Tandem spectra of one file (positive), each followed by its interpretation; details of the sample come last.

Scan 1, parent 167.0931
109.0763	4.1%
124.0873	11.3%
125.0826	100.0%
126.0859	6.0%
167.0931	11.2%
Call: Ion formula C7H11N4O+; adduct and structure open. Confidence 0.98. tR 419 s.
Assigned peaks: 109.0763 = C6H9N2+ | 124.0873 = C6H10N3+ | 125.0826 = C5H9N4+ | 167.0931 = precursor

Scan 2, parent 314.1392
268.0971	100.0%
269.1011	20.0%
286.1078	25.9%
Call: Ion formula C18H20NO4+; adduct and structure open. Confidence 1.00. tR 417 s.
Assigned peaks: 268.0971 = C16H14NO3+ | 286.1078 = C16H16NO4+

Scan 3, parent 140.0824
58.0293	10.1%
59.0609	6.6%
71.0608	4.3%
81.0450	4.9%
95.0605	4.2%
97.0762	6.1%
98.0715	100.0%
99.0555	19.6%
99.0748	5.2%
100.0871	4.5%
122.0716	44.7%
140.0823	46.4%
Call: Ion formula C6H10N3O+; adduct and structure open. Confidence 0.99. tR 418 s.
Assigned peaks: 58.0293 = C2H4NO+ | 59.0609 = C2H7N2+ | 71.0608 = C3H7N2+ | 81.0450 = C4H5N2+ | 95.0605 = C5H7N2+ | 97.0762 = C5H9N2+ | 98.0715 = C4H8N3+ | 99.0555 = C4H7N2O+ | 122.0716 = C6H8N3+ | 140.0823 = precursor

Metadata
Acquired on: Q Exactive
Study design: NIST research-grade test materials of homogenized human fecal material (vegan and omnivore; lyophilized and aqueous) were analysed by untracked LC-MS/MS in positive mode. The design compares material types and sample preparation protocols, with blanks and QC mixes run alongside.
Run type: pooled QC
Method: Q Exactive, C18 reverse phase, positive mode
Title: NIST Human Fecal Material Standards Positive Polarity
